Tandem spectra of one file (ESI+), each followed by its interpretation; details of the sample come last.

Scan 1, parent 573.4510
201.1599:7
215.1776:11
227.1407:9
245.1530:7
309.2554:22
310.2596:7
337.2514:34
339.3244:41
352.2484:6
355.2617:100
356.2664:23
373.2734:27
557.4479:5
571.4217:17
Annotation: C36H61O5+; most likely C36H60O5 as [M+H]+. No structure assigned. Class: Steroids and steroid derivatives. (p = 0.90). Retention time: 519 s.
Peak formulas, by exact mass: 373.2734 C24H37O3+ | 355.2617 C24H35O2+ | 339.3244 C22H43O2+ | 309.2554 C23H33+ | 245.1530 C16H21O2+ | 227.1407 C16H19O+ | 215.1776 C16H23+
Chance of each structure for C36H60O5 [M+H]+: CCCCCCCCCCCC(=O)OC1CCC2(C)C(CCC3C2CC(=O)C2(C)C(C(C)CCC(=O)O)CCC32)C1 (in silico) (0.09) | CCCCCCCCCCCC(=O)OC(=O)CCC(C)C1CCC2C3CCC4CC(O)CCC4(C)C3CC(=O)C12C (in silico) (0.04) | none of these (0.87)

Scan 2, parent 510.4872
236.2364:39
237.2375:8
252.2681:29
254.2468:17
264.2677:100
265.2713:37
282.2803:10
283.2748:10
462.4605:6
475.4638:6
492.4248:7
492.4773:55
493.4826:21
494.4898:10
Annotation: Level 3: Cer 32:1;O2 | C32H63NO3 | [M+H]+. Only the total of carbons and double bonds is known. Retention time: 559 s.
Peak formulas, by exact mass: 492.4773 C32H62NO2+ (H2O lost) | 264.2677 C18H34N+ | 254.2468 C16H32NO+ | 252.2681 C17H34N+ | 236.2364 C16H30N+

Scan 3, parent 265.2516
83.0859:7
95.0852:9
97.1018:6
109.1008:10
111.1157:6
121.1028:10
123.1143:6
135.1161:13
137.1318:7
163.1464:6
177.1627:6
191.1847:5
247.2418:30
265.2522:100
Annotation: The ion is C18H33O+. (p = 1.00). Retention time: 392 s.
Peak formulas, by exact mass: 265.2522 C18H33O+ (precursor) | 247.2418 C18H31+ (H2O lost) | 177.1627 C13H21+ (C5H12O lost) | 163.1464 C12H19+ | 137.1318 C10H17+ | 135.1161 C10H15+ | 111.1157 C8H15+ | 109.1008 C8H13+ | 97.1018 C7H13+ | 95.0852 C7H11+ | 83.0859 C6H11+

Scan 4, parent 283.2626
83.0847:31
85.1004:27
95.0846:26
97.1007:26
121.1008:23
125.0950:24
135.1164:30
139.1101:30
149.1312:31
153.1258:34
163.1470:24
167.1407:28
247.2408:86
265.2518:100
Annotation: The ion is C18H35O2+. (p = 1.00). Retention time: 392 s.
Peak formulas, by exact mass: 265.2518 C18H33O+ (H2O lost) | 247.2408 C18H31+ (2 H2O lost) | 153.1258 C10H17O+ | 149.1312 C11H17+ | 139.1101 C9H15O+ | 135.1164 C10H15+ | 125.0950 C8H13O+ | 121.1008 C9H13+ | 97.1007 C7H13+ | 95.0846 C7H11+ | 85.1004 C6H13+ | 83.0847 C6H11+

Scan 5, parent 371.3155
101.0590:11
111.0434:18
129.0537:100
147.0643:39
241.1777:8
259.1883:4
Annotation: [M+H]+ of C22H42O4. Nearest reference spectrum Di(2-ethylhexyl) adipate, CCCCC(CC)COC(=O)CCCCC(=O)OCC(CC)CCCC; the fit is partial, so an isomer is as likely. Belongs to Fatty Acyls. Retention time: 501 s.
Peak formulas, by exact mass: 259.1883 C14H27O4+ | 241.1777 C14H25O3+ | 147.0643 C6H11O4+ | 129.0537 C6H9O3+ | 111.0434 C6H7O2+ | 101.0590 C5H9O2+

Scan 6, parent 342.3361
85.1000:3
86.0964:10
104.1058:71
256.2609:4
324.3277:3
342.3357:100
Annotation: C21H44NO2+; most likely C21H43NO2 as [M+H]+. No structure assigned. (p = 0.91). Retention time: 443 s.
Peak formulas, by exact mass: 342.3357 C21H44NO2+ (precursor) | 256.2609 C16H34NO+ (C5H10O lost) | 104.1058 C5H14NO+ | 86.0964 C5H12N+ | 85.1000 C6H13+
Chance of each structure for C21H43NO2 [M+H]+: N-[(2R)-1-hydroxy-3-methylbutan-2-yl]hexadecanamide, CCCCCCCCCCCCCCCC(=O)NC(CO)C(C)C (0.30) | none of these (0.70)

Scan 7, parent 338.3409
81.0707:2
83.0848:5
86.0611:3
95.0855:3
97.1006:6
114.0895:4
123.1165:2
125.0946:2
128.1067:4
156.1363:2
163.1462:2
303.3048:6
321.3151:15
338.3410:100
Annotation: C22H44NO+; most likely C22H43NO as [M+H]+. No structure assigned. (p = 0.96). Retention time: 503 s.
Peak formulas, by exact mass: 338.3410 C22H44NO+ (precursor) | 321.3151 C22H41O+ (NH3 lost) | 303.3048 C22H39+ (H2O + NH3 lost) | 163.1462 C12H19+ | 156.1363 C9H18NO+ | 128.1067 C7H14NO+ | 125.0946 C8H13O+ | 123.1165 C9H15+ | 114.0895 C6H12NO+ | 97.1006 C7H13+ | 95.0855 C7H11+ | 83.0848 C6H11+

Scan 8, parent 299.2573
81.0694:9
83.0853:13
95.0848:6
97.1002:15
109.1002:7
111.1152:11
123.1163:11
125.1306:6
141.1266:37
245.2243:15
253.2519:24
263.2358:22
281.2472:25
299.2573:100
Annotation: The ion is C18H35O3+. Class: Fatty Acyls. (p = 1.00). Retention time: 400 s.
Peak formulas, by exact mass: 299.2573 C18H35O3+ (precursor) | 281.2472 C18H33O2+ (H2O lost) | 263.2358 C18H31O+ (2 H2O lost) | 253.2519 C17H33O+ (CH2O2 lost) | 245.2243 C18H29+ (3 H2O lost) | 141.1266 C9H17O+ | 125.1306 C9H17+ | 123.1163 C9H15+ | 111.1152 C8H15+ | 109.1002 C8H13+ | 97.1002 C7H13+ | 95.0848 C7H11+ | 83.0853 C6H11+ | 81.0694 C6H9+

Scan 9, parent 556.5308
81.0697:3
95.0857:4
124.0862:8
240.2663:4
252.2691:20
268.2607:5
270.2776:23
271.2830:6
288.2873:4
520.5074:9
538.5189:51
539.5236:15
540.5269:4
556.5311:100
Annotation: C34H70NO4+; most likely C34H69NO4 as [M+H]+. No structure assigned. Class: Sphingolipids. (p = 0.98). Retention time: 558 s.
Peak formulas, by exact mass: 556.5311 C34H70NO4+ (precursor) | 538.5189 C34H68NO3+ (H2O lost) | 520.5074 C34H66NO2+ (2 H2O lost) | 288.2873 C17H38NO2+ | 270.2776 C17H36NO+ | 268.2607 C17H34NO+ | 240.2663 C16H34N+ | 95.0857 C7H11+ | 81.0697 C6H9+

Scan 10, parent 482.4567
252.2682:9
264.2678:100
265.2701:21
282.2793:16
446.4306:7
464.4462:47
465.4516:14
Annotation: Head-group and chain ions give ceramide: Cer 18:1;O2/12:0, C30H59NO3, [M+H]+. Retention time: 529 s.
Peak formulas, by exact mass: 464.4462 C30H58NO2+ (H2O lost) | 446.4306 C30H56NO+ (2 H2O lost) | 282.2793 C18H36NO+ | 264.2678 C18H34N+ | 252.2682 C17H34N+

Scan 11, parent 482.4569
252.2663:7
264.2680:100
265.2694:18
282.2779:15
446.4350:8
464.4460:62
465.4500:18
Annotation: Lipid: Cer 18:1;O2/12:0 (C30H59NO3, [M+H]+). Double-bond positions are not determined. Retention time: 528 s.
Peak formulas, by exact mass: 464.4460 C30H58NO2+ (H2O lost) | 446.4350 C30H56NO+ (2 H2O lost) | 282.2779 C18H36NO+ | 264.2680 C18H34N+ | 252.2663 C17H34N+

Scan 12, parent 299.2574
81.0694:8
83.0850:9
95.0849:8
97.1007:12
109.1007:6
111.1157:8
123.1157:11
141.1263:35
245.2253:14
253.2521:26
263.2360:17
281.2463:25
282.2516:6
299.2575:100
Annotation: The ion is C18H35O3+. Class: Fatty Acyls. (p = 1.00). Retention time: 401 s.
Peak formulas, by exact mass: 299.2575 C18H35O3+ (precursor) | 281.2463 C18H33O2+ (H2O lost) | 263.2360 C18H31O+ (2 H2O lost) | 253.2521 C17H33O+ (CH2O2 lost) | 245.2253 C18H29+ (3 H2O lost) | 141.1263 C9H17O+ | 123.1157 C9H15+ | 111.1157 C8H15+ | 109.1007 C8H13+ | 97.1007 C7H13+ | 95.0849 C7H11+ | 83.0850 C6H11+ | 81.0694 C6H9+

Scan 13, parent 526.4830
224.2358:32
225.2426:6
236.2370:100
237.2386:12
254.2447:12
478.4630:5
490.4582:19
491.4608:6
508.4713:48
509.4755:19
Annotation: The ion is C32H64NO4+. (p = 1.00). Retention time: 540 s.
Peak formulas, by exact mass: 508.4713 C32H62NO3+ (H2O lost) | 490.4582 C32H60NO2+ (2 H2O lost) | 254.2447 C16H32NO+ | 236.2370 C16H30N+ | 224.2358 C15H30N+

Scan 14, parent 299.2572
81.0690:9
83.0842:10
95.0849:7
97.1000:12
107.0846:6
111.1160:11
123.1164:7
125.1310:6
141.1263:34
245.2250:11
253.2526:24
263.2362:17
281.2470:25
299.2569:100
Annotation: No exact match. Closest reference: FA 18:2 ([M+H]+ 281.2475), shifted by +18.0106 (+H2O). That gives C18H35O3+. The link is tentative. Retention time: 402 s.
Peak formulas, by exact mass: 299.2569 C18H35O3+ (precursor) | 281.2470 C18H33O2+ (H2O lost) | 263.2362 C18H31O+ (2 H2O lost) | 245.2250 C18H29+ (3 H2O lost) | 141.1263 C9H17O+ | 125.1310 C9H17+ | 123.1164 C9H15+ | 111.1160 C8H15+ | 107.0846 C8H11+ | 97.1000 C7H13+ | 95.0849 C7H11+ | 83.0842 C6H11+ | 81.0690 C6H9+

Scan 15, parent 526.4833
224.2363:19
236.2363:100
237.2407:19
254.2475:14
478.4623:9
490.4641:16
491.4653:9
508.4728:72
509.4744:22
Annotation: The ion is C32H64NO4+. (p = 1.00). Retention time: 540 s.
Peak formulas, by exact mass: 508.4728 C32H62NO3+ (H2O lost) | 478.4623 C31H60NO2+ (CH4O2 lost) | 254.2475 C16H32NO+ | 236.2363 C16H30N+ | 224.2363 C15H30N+

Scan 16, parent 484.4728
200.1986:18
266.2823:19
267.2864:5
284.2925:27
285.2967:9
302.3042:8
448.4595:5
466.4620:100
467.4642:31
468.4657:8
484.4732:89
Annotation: Cer 30:0;O2, C30H61NO3, [M+H]+ (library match). Retention time: 539 s.
Peak formulas, by exact mass: 484.4732 C30H62NO3+ (precursor) | 466.4620 C30H60NO2+ (H2O lost) | 302.3042 C18H40NO2+ | 284.2925 C18H38NO+ | 266.2823 C18H36N+ | 200.1986 C12H26NO+

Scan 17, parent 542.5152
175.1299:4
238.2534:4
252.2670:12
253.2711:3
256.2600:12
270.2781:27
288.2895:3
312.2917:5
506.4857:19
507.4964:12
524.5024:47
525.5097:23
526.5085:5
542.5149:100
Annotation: C33H68NO4+; most likely C33H67NO4 as [M+H]+. No structure assigned. Class: Sphingolipids. (p = 0.94). Retention time: 547 s.
Peak formulas, by exact mass: 542.5149 C33H68NO4+ (precursor) | 524.5024 C33H66NO3+ (H2O lost) | 288.2895 C17H38NO2+ | 270.2781 C17H36NO+ | 252.2670 C17H34N+

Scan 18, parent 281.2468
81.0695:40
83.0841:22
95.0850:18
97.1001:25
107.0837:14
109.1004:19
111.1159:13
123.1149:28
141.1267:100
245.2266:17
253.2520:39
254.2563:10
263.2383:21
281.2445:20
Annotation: The ion is C18H33O2+. (p = 1.00). Retention time: 401 s.
Peak formulas, by exact mass: 281.2445 C18H33O2+ (precursor) | 253.2520 C17H33O+ (CO lost) | 245.2266 C18H29+ (2 H2O lost) | 141.1267 C9H17O+ | 123.1149 C9H15+ | 111.1159 C8H15+ | 109.1004 C8H13+ | 107.0837 C8H11+ | 97.1001 C7H13+ | 95.0850 C7H11+ | 83.0841 C6H11+ | 81.0695 C6H9+

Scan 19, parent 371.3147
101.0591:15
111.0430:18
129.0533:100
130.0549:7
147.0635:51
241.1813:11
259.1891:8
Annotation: Formula C22H42O4, ion [M+H]+. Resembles Di(2-ethylhexyl) adipate (CCCCC(CC)COC(=O)CCCCC(=O)OCC(CC)CCCC) but not peak for peak; possibly an isomer. Retention time: 500 s.
Peak formulas, by exact mass: 259.1891 C14H27O4+ | 147.0635 C6H11O4+ | 129.0533 C6H9O3+ | 111.0430 C6H7O2+ | 101.0591 C5H9O2+

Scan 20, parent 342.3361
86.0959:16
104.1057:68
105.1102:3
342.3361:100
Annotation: The ion is C21H44NO2+. (p = 1.00). Retention time: 442 s.
Peak formulas, by exact mass: 342.3361 C21H44NO2+ (precursor) | 104.1057 C5H14NO+ | 86.0959 C5H12N+

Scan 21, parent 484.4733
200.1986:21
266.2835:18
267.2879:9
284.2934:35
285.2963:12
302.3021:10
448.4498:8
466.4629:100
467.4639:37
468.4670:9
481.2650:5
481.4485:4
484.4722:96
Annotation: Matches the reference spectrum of Cer 30:0;O2: C30H61NO3, ion [M+H]+. Only the total of carbons and double bonds is known. (ceramide). Retention time: 538 s.
Peak formulas, by exact mass: 484.4722 C30H62NO3+ (precursor) | 448.4498 C30H58NO+ (2 H2O lost) | 302.3021 C18H40NO2+ | 284.2934 C18H38NO+ | 266.2835 C18H36N+ | 200.1986 C12H26NO+

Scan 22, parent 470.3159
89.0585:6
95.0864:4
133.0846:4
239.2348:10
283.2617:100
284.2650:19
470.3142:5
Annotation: Unassigned. Retention time: 443 s.

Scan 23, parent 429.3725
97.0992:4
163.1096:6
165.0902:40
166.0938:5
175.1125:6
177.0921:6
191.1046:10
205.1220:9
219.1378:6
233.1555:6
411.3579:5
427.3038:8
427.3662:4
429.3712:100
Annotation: The ion is C29H49O2+. (p = 0.99). Retention time: 546 s.
Peak formulas, by exact mass: 429.3712 C29H49O2+ (precursor) | 411.3579 C29H47O+ (H2O lost) | 219.1378 C14H19O2+ | 205.1220 C13H17O2+ | 191.1046 C12H15O2+ | 165.0902 C10H13O2+ | 163.1096 C11H15O+

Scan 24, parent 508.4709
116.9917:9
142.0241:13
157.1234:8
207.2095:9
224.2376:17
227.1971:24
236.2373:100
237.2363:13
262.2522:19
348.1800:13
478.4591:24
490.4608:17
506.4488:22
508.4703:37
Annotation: C32H62NO3+; most likely C32H61NO3 as [M+H]+. No structure assigned. Class: Sphingolipids. (p = 1.00). Retention time: 539 s.
Peak formulas, by exact mass: 508.4703 C32H62NO3+ (precursor) | 490.4608 C32H60NO2+ (H2O lost) | 478.4591 C31H60NO2+ (CH2O lost) | 262.2522 C18H32N+ | 236.2373 C16H30N+ | 207.2095 C15H27+

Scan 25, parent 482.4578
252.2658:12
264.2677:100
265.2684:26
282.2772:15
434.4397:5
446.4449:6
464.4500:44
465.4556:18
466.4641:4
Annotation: Cer 18:1;O2/12:0, C30H59NO3, [M+H]+; ceramide by its class-specific fragments. Double-bond positions are not determined. Retention time: 527 s.
Peak formulas, by exact mass: 282.2772 C18H36NO+ | 264.2677 C18H34N+ | 252.2658 C17H34N+

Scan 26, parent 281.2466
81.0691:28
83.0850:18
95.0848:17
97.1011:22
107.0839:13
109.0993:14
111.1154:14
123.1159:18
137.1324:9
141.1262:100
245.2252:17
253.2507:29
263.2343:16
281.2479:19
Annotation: The ion is C18H33O2+. (p = 1.00). Retention time: 400 s.
Peak formulas, by exact mass: 281.2479 C18H33O2+ (precursor) | 263.2343 C18H31O+ (H2O lost) | 253.2507 C17H33O+ (CO lost) | 245.2252 C18H29+ (2 H2O lost) | 141.1262 C9H17O+ | 137.1324 C10H17+ | 123.1159 C9H15+ | 111.1154 C8H15+ | 107.0839 C8H11+ | 97.1011 C7H13+ | 95.0848 C7H11+ | 83.0850 C6H11+ | 81.0691 C6H9+

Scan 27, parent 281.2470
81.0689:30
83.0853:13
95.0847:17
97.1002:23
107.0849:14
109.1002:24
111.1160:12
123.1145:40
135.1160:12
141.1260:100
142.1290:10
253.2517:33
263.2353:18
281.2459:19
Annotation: The ion is C18H33O2+. (p = 1.00). Retention time: 400 s.
Peak formulas, by exact mass: 281.2459 C18H33O2+ (precursor) | 263.2353 C18H31O+ (H2O lost) | 253.2517 C17H33O+ (CO lost) | 141.1260 C9H17O+ | 135.1160 C10H15+ | 111.1160 C8H15+ | 109.1002 C8H13+ | 107.0849 C8H11+ | 97.1002 C7H13+ | 95.0847 C7H11+ | 83.0853 C6H11+ | 81.0689 C6H9+

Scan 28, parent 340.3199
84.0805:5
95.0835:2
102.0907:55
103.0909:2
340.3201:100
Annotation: The ion is C21H42NO2+. (p = 1.00). Retention time: 469 s.
Peak formulas, by exact mass: 340.3201 C21H42NO2+ (precursor) | 102.0907 C5H12NO+ | 84.0805 C5H10N+

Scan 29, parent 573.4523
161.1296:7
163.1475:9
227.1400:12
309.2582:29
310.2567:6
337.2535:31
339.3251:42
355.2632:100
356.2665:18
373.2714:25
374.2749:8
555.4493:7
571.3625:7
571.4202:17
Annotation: C36H61O5+; most likely C36H60O5 as [M+H]+. No structure assigned. Class: Steroids and steroid derivatives. (p = 0.91). Retention time: 518 s.
Peak formulas, by exact mass: 373.2714 C24H37O3+ | 355.2632 C24H35O2+ | 339.3251 C22H43O2+ | 227.1400 C16H19O+ | 163.1475 C12H19+
Chance of each structure for C36H60O5 [M+H]+: CCCCCCCCCCCC(=O)OC1CCC2(C)C(CCC3C2CC(=O)C2(C)C(C(C)CCC(=O)O)CCC32)C1 (in silico) (0.09) | CCCCCCCCCCCC(=O)OC(=O)CCC(C)C1CCC2C3CCC4CC(O)CCC4(C)C3CC(=O)C12C (in silico) (0.04) | none of these (0.87)

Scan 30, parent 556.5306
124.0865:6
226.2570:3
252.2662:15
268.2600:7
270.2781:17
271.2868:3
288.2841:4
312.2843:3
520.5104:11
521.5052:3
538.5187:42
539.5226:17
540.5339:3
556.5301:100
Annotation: C34H70NO4+; most likely C34H69NO4 as [M+H]+. No structure assigned. (p = 0.95). Retention time: 559 s.
Peak formulas, by exact mass: 556.5301 C34H70NO4+ (precursor) | 538.5187 C34H68NO3+ (H2O lost) | 270.2781 C17H36NO+ | 268.2600 C17H34NO+ | 252.2662 C17H34N+

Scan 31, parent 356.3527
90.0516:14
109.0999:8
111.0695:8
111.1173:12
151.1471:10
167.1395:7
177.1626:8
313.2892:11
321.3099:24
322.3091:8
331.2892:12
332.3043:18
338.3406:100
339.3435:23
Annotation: The ion is C22H46NO2+. (p = 0.95). Retention time: 428 s.
Peak formulas, by exact mass: 338.3406 C22H44NO+ (H2O lost) | 322.3091 C21H40NO+ (CH6O lost) | 177.1626 C13H21+ | 151.1471 C11H19+ | 111.1173 C8H15+ | 109.0999 C8H13+

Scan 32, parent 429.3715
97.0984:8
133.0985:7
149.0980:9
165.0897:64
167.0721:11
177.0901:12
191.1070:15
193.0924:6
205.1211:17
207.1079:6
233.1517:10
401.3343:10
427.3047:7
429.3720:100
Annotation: The ion is C29H49O2+. (p = 0.98). Retention time: 556 s.
Peak formulas, by exact mass: 429.3720 C29H49O2+ (precursor) | 233.1517 C15H21O2+ | 205.1211 C13H17O2+ | 177.0901 C11H13O2+ | 165.0897 C10H13O2+

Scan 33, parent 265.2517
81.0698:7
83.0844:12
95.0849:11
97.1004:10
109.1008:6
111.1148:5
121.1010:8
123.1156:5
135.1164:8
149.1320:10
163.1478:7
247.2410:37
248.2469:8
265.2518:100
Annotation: The ion is C18H33O+. (p = 1.00). Retention time: 392 s.
Peak formulas, by exact mass: 265.2518 C18H33O+ (precursor) | 247.2410 C18H31+ (H2O lost) | 163.1478 C12H19+ | 149.1320 C11H17+ | 135.1164 C10H15+ | 123.1156 C9H15+ | 121.1010 C9H13+ | 109.1008 C8H13+ | 97.1004 C7H13+ | 95.0849 C7H11+ | 83.0844 C6H11+ | 81.0698 C6H9+

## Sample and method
Species: Homo sapiens
Acquired on: maXis impact HD
Preparation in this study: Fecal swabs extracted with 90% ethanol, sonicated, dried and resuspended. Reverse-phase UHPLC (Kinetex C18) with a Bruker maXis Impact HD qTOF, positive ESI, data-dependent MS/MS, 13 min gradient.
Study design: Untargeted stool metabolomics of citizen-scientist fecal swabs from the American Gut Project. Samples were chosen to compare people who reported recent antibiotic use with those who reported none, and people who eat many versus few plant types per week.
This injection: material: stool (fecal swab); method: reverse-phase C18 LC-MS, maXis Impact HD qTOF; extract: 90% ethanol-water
Title: American Gut Phase 1 - Metabolomics
Repository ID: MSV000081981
